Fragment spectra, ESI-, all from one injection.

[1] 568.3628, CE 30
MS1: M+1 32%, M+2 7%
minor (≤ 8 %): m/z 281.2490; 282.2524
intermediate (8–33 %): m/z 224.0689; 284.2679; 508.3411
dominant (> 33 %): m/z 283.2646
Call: Level 3: LPC 18:0 | C26H54NO7P | [M+HCOO]-. The spectrum gives chain length, not branching or attachment site. Eluted at 13.4 min.

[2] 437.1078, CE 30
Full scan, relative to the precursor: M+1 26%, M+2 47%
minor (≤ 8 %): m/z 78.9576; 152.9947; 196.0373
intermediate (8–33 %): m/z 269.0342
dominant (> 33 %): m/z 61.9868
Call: Not annotated. Eluted at 13.4 min.

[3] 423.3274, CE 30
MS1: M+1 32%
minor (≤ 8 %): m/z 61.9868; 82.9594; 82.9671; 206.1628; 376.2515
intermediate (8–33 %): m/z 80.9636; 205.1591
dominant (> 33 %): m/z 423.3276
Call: Unknown. Eluted at 13.5 min.

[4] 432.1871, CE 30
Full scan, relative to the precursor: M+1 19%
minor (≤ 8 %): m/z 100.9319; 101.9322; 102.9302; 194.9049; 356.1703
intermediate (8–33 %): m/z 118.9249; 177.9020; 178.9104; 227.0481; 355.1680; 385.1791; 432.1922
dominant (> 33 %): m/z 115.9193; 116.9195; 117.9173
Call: No annotation. Eluted at 13.5 min.

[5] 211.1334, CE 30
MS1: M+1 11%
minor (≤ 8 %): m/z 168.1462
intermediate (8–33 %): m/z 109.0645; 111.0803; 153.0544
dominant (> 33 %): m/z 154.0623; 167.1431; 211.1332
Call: Ion formula C12H19O3-; adduct and structure open. Eluted at 13.5 min.
Assigned peaks: 109.0645: C7H9O-; 111.0803: C7H11O-; 153.0544: C8H9O3- loss of C4H10; 167.1431: C11H19O- loss of CO2; 211.1332: C12H19O3- (precursor)

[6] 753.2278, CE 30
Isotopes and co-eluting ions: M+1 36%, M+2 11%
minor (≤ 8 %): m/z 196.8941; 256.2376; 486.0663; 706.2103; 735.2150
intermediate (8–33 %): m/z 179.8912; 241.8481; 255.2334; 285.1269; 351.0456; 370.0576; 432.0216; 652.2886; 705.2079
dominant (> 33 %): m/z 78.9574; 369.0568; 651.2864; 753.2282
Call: No confident match or formula. Eluted at 13.6 min.

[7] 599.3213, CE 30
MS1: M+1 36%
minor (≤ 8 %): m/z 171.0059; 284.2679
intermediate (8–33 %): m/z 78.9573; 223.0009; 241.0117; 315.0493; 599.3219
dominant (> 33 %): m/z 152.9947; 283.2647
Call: Lipid LPI 18:0 (C27H53O12P, [M-H]-), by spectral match. Eluted at 13.6 min.
Assigned peaks: 78.9573: O3P-; 152.9947: C3H6O5P-

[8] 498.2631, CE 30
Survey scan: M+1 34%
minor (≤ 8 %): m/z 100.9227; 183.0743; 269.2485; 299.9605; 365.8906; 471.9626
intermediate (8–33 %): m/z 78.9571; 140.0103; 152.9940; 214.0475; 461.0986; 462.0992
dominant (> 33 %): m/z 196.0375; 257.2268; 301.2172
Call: [M-H]- of LPE 20:5, C25H42NO7P (rule-based lipid annotation). Double-bond position and branching are not determined. Eluted at 13.6 min.
Assigned peaks: 78.9571: O3P-; 140.0103: C2H7NO4P-; 152.9940: C3H6O5P-; 257.2268: C19H29-

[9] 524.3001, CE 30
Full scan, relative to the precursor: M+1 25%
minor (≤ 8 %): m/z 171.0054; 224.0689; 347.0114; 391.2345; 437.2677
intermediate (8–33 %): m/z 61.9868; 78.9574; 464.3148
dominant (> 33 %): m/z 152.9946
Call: Ion formula C24H47NO9P-; adduct and structure open. Eluted at 13.7 min.
Assigned peaks: 78.9574: O3P-; 152.9946: C3H6O5P-; 171.0054: C3H8O6P-

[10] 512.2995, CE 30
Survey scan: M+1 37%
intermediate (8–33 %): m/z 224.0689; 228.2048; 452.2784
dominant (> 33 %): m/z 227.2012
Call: lysophosphatidylcholine; LPC 14:0; C22H46NO7P; [M+HCOO]-. Branching and the place of the chain on the backbone are not determined. Eluted at 13.7 min.
Assigned peaks: 227.2012: C14H27O2-

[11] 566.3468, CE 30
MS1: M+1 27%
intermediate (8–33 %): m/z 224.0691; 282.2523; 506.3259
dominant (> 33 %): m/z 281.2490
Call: Lipid: LPC 18:1 (C26H52NO7P, [M+HCOO]-). Eluted at 13.7 min.
Assigned peaks: 224.0691: C14H10NO2-

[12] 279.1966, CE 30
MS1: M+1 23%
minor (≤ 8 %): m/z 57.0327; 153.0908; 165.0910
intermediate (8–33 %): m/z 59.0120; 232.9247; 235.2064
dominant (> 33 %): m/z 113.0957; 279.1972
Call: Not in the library, but it fragments like FA 18:3;O offset by -14.0157 = -CH2. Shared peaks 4, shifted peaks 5. That gives C17H28O3 ([M-H]-). The link is tentative. Eluted at 13.8 min.
Assigned peaks: 57.0327: C3H5O-; 59.0120: C2H3O2-; 113.0957: C7H13O-; 153.0908: C9H13O2-; 165.0910: C10H13O2-

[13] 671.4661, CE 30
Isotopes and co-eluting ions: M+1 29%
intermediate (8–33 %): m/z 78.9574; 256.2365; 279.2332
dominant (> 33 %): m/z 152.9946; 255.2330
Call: Head-group and chain ions give phosphatidic acid: PA 16:0_18:2, C37H69O8P, [M-H]-. Eluted at 13.8 min.
Assigned peaks: 78.9574: O3P-; 152.9946: C3H6O5P-

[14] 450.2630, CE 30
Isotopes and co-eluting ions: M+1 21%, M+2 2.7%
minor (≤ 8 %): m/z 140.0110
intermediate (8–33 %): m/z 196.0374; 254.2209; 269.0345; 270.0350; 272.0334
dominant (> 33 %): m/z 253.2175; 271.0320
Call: Level 3: LPE 16:1 | C21H42NO7P | [M-H]-. Eluted at 13.8 min.

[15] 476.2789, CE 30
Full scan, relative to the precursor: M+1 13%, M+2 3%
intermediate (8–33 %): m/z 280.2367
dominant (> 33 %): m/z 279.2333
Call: lysophosphatidylethanolamine; LPE 18:2; C23H44NO7P; [M-H]-. Double-bond position and branching are not determined. Eluted at 14.0 min.

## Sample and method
Organism or sample type: Mus musculus
Instrument: Thermo Q Exactive Orbitrap
Study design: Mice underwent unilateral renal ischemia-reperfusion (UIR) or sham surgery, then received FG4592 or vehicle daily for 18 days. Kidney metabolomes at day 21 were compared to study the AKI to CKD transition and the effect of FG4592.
Strain: C57BL/6
Material: kidney
Time: day 21 after surgery
Method: negative mode
Treatment: unilateral ischemia-reperfusion (UIR)
Project: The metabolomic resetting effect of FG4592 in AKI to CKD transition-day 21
